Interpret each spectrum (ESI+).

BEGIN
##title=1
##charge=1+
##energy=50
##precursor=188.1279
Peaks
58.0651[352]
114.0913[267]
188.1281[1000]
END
Ion formula C9H18NO3+; adduct and structure open. Estimated probability 0.99. RT 6.4 min.
Assigned peaks: 188.1281 = C9H18NO3+ precursor; 114.0913 = C6H12NO+ (C3H6O2 lost); 58.0651 = C3H8N+

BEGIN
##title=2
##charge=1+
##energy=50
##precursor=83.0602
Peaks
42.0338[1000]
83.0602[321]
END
Ion formula C4H7N2+; adduct and structure open. Estimated probability 1.00. RT 6.4 min.
Assigned peaks: 83.0602 = C4H7N2+ precursor; 42.0338 = C2H4N+ (C2H3N lost)

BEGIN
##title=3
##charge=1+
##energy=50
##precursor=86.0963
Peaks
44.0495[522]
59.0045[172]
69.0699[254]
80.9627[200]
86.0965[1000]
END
Ion formula C5H12N+; adduct and structure open. May be an in-source fragment. Estimated probability 1.00. RT 6.4 min.
Assigned peaks: 86.0965 = C5H12N+ precursor; 69.0699 = C5H9+ (NH3 lost); 44.0495 = C2H6N+ (C3H6 lost)

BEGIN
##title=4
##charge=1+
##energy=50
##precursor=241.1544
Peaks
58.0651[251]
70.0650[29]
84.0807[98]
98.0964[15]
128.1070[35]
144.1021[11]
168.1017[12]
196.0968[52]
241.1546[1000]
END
Ion formula C12H21N2O3+; adduct and structure open. Estimated probability 1.00. RT 6.4 min.
Ranked candidates: N,N-dimethyl-prolyl-proline, C[N+]1(C)CCCC1C(=O)N1CCCC1C(=O)O as [M]+: 30%; CN(C)CCC=CC(=O)N1CCCC1C(=O)O as [M+H]+ (in silico): 3%; none of these: 67%
Assigned peaks: 241.1546 = C12H21N2O3+ precursor; 196.0968 = C10H14NO3+ (C2H7N lost); 168.1017 = C9H14NO2+ (C3H7NO lost); 144.1021 = C7H14NO2+ (C5H7NO lost); 128.1070 = C7H14NO+; 98.0964 = C6H12N+; 84.0807 = C5H10N+; 70.0650 = C4H8N+; 58.0651 = C3H8N+

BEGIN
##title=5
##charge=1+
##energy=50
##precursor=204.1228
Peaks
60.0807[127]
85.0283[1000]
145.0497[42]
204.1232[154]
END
Ion formula C9H18NO4+; adduct and structure open. Class: Carboxylic acids and derivatives. Estimated probability 1.00. RT 6.4 min.
Assigned peaks: 204.1232 = C9H18NO4+ precursor; 145.0497 = C6H9O4+ (C3H9N lost); 85.0283 = C4H5O2+; 60.0807 = C3H10N+

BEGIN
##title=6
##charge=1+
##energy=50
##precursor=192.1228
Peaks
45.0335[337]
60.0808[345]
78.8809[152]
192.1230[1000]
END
Ion formula C8H18NO4+; adduct and structure open. Estimated probability 0.90. RT 6.4 min.
Assigned peaks: 192.1230 = C8H18NO4+ precursor; 60.0808 = C3H10N+; 45.0335 = C2H5O+

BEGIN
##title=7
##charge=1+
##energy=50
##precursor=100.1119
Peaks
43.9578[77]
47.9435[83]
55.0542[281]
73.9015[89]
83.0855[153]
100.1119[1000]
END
Ion formula C6H14N+; adduct and structure open. Estimated probability 1.00. RT 6.4 min.
Assigned peaks: 100.1119 = C6H14N+ precursor; 83.0855 = C6H11+ (NH3 lost); 55.0542 = C4H7+ (C2H7N lost)

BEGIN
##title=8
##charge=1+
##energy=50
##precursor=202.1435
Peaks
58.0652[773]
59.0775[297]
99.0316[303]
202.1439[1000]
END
Ion formula C10H20NO3+; adduct and structure open. Estimated probability 0.91. RT 6.4 min.
Ranked candidates for C10H20NO3 [M]+: (4,4-dimethylmorpholin-4-ium-2-yl) 2-methylpropanoate, CC(C)C(=O)OC1C[N+](C)(C)CCO1: 10%; none of these: 90%
Assigned peaks: 202.1439 = C10H20NO3+ precursor; 58.0652 = C3H8N+

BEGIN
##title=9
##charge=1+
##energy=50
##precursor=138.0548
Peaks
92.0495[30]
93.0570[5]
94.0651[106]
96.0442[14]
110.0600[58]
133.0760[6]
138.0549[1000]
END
Ion formula C7H8NO2+; adduct and structure open. Estimated probability 1.00. RT 6.4 min.
Assigned peaks: 138.0549 = C7H8NO2+ precursor; 110.0600 = C6H8NO+ (CO lost); 96.0442 = C5H6NO+ (C2H2O lost); 94.0651 = C6H8N+ (CO2 lost); 92.0495 = C6H6N+ (CH2O2 lost)

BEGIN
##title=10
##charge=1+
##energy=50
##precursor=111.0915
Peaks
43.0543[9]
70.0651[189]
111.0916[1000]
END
Ion formula C6H11N2+; adduct and structure open. Estimated probability 0.99. RT 6.4 min.
Assigned peaks: 111.0916 = C6H11N2+ precursor; 70.0651 = C4H8N+ (C2H3N lost); 43.0543 = C3H7+ (C3H4N2 lost)

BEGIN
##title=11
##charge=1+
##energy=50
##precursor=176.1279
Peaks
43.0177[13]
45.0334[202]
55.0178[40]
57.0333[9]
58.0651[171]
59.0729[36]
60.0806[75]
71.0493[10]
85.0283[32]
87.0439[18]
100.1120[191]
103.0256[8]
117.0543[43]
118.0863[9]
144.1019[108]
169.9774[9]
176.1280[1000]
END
Ion formula C8H18NO3+; adduct and structure open. Estimated probability 0.99. RT 6.4 min.
Assigned peaks: 176.1280 = C8H18NO3+ precursor; 144.1019 = C7H14NO2+ (CH4O lost); 118.0863 = C5H12NO2+ (C3H6O lost); 117.0543 = C5H9O3+ (C3H9N lost); 100.1120 = C6H14N+ (C2H4O3 lost); 87.0439 = C4H7O2+ (C4H11NO lost); 85.0283 = C4H5O2+ (C4H13NO lost); 71.0493 = C4H7O+; 60.0806 = C3H10N+; 58.0651 = C3H8N+; 57.0333 = C3H5O+; 55.0178 = C3H3O+; 45.0334 = C2H5O+; 43.0177 = C2H3O+

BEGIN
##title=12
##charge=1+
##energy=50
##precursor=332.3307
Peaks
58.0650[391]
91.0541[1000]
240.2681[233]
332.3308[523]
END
[M]+ of C23H42N: Benzyl-dimethyl-tetradecylammonium, CCCCCCCCCCCCCC[N+](C)(C)Cc1ccccc1, or an isomer much like it. Class: Benzene and substituted derivatives. Estimated probability 0.97. RT 6.4 min.
Ranked candidates for C23H42N [M]+: Benzyl-dimethyl-tetradecylammonium, CCCCCCCCCCCCCC[N+](C)(C)Cc1ccccc1: 97%; none of these: 3%
Assigned peaks: 332.3308 = C23H42N+ precursor; 240.2681 = C16H34N+ (C7H8 lost); 91.0541 = C7H7+; 58.0650 = C3H8N+

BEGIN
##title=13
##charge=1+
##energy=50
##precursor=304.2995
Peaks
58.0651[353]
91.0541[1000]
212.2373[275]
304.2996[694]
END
[M]+ of C21H38N: Benzododecinium, CCCCCCCCCCCC[N+](C)(C)Cc1ccccc1, or an isomer much like it. Class: Benzene and substituted derivatives. Estimated probability 0.97. RT 6.4 min.
Ranked candidates for C21H38N [M]+: Benzododecinium, CCCCCCCCCCCC[N+](C)(C)Cc1ccccc1: 97%; none of these: 3%
Assigned peaks: 304.2996 = C21H38N+ precursor; 212.2373 = C14H30N+ (C7H8 lost); 91.0541 = C7H7+; 58.0651 = C3H8N+

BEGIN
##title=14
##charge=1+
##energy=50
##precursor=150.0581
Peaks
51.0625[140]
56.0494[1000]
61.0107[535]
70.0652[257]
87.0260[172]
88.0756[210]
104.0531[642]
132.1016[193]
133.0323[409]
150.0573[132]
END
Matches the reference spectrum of Methionine. Formula C5H11NO2S, ion [M+H]+, structure CSCCC(N)C(=O)O. Compound class: Organic acids and derivatives > Carboxylic acids and derivatives. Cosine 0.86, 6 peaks. RT 6.4 min.
Assigned peaks: 150.0573 = C5H12NO2S+ precursor; 133.0323 = C5H9O2S+ (NH3 lost); 104.0531 = C4H10NS+ (CH2O2 lost); 87.0260 = C4H7S+ (CH5NO2 lost); 70.0652 = C4H8N+ (CH4O2S lost); 61.0107 = C2H5S+ (C3H7NO2 lost); 56.0494 = C3H6N+ (C2H6O2S lost)

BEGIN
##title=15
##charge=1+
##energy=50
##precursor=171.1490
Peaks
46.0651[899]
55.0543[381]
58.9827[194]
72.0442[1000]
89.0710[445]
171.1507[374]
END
Ion C9H19N2O+, likely [M+H]+ of C9H18N2O; structure open. Class: Organic carbonic acids and derivatives. Estimated probability 0.99. RT 6.4 min.
Ranked candidates for C9H18N2O [M+H]+: 3-Cyclohexyl-1,1-dimethylurea, CN(C)C(=O)NC1CCCCC1: 31%; none of these: 69%
Assigned peaks: 171.1507 = C9H19N2O+ precursor; 89.0710 = C3H9N2O+ (C6H10 lost); 72.0442 = C3H6NO+ (C6H13N lost); 55.0543 = C4H7+; 46.0651 = C2H8N+

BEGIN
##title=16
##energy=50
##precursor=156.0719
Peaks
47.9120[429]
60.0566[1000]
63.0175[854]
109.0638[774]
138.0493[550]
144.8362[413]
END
Unassigned. RT 6.4 min.

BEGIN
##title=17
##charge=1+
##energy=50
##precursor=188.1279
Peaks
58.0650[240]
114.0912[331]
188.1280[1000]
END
Ion formula C9H18NO3+; adduct and structure open. Estimated probability 0.99. RT 6.5 min.
Assigned peaks: 188.1280 = C9H18NO3+ precursor; 114.0912 = C6H12NO+ (C3H6O2 lost); 58.0650 = C3H8N+

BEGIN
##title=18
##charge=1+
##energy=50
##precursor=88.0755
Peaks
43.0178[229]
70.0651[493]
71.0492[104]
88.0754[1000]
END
Ion formula C4H10NO+; adduct and structure open. May be an in-source fragment. Estimated probability 1.00. RT 6.5 min.
Assigned peaks: 88.0754 = C4H10NO+ precursor; 71.0492 = C4H7O+ (NH3 lost); 70.0651 = C4H8N+ (H2O lost); 43.0178 = C2H3O+ (C2H7N lost)

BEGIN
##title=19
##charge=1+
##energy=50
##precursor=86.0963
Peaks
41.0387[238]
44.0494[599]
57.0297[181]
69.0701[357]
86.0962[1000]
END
Ion formula C5H12N+; adduct and structure open. May be an in-source fragment. Estimated probability 1.00. RT 6.5 min.
Assigned peaks: 86.0962 = C5H12N+ precursor; 69.0701 = C5H9+ (NH3 lost); 44.0494 = C2H6N+ (C3H6 lost); 41.0387 = C3H5+ (C2H7N lost)

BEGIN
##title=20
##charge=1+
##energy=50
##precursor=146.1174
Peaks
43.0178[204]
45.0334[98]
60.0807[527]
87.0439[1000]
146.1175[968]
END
Ion formula C7H16NO2+; adduct and structure open. Estimated probability 1.00. RT 6.5 min.
Assigned peaks: 146.1175 = C7H16NO2+ precursor; 87.0439 = C4H7O2+ (C3H9N lost); 60.0807 = C3H10N+ (C4H6O2 lost); 45.0334 = C2H5O+; 43.0178 = C2H3O+

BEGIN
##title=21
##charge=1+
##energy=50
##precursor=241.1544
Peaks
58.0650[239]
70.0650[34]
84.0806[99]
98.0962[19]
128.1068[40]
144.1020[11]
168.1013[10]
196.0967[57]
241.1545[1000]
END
Ion formula C12H21N2O3+; adduct and structure open. Class: Carboxylic acids and derivatives. Estimated probability 1.00. RT 6.5 min.
Ranked candidates: N,N-dimethyl-prolyl-proline, C[N+]1(C)CCCC1C(=O)N1CCCC1C(=O)O as [M]+: 30%; CN(C)CCC=CC(=O)N1CCCC1C(=O)O as [M+H]+ (in silico): 3%; none of these: 67%
Assigned peaks: 241.1545 = C12H21N2O3+ precursor; 196.0967 = C10H14NO3+ (C2H7N lost); 168.1013 = C9H14NO2+ (C3H7NO lost); 144.1020 = C7H14NO2+ (C5H7NO lost); 128.1068 = C7H14NO+; 98.0962 = C6H12N+; 84.0806 = C5H10N+; 70.0650 = C4H8N+; 58.0650 = C3H8N+

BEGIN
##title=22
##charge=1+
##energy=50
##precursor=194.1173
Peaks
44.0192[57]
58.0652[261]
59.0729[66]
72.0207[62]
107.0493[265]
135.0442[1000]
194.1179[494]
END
Not annotated. RT 6.5 min.

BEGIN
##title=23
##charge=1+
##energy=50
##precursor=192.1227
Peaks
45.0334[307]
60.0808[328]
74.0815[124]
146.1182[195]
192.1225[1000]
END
Ion formula C8H18NO4+; adduct and structure open. Estimated probability 0.99. RT 6.5 min.
Assigned peaks: 192.1225 = C8H18NO4+ precursor; 146.1182 = C7H16NO2+ (CH2O2 lost); 60.0808 = C3H10N+; 45.0334 = C2H5O+

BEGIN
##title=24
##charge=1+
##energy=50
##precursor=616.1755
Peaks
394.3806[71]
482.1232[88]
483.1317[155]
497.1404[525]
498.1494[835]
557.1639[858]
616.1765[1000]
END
No annotation. RT 6.5 min.

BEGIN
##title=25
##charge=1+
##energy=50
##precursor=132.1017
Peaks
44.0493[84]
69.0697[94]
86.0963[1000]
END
Ion formula C6H14NO2+; adduct and structure open. Class: Carboxylic acids and derivatives. May be an in-source fragment. Estimated probability 1.00. RT 6.5 min.
Assigned peaks: 86.0963 = C5H12N+ (CH2O2 lost); 69.0697 = C5H9+ (CH5NO2 lost); 44.0493 = C2H6N+ (C4H8O2 lost)

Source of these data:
Source: Homo sapiens (uninfected)
Instrument: Thermo Orbitrap Exploris 240
Dose: 41 µM
Health: uninfected
Material: red blood cells
Time: 8 h
Run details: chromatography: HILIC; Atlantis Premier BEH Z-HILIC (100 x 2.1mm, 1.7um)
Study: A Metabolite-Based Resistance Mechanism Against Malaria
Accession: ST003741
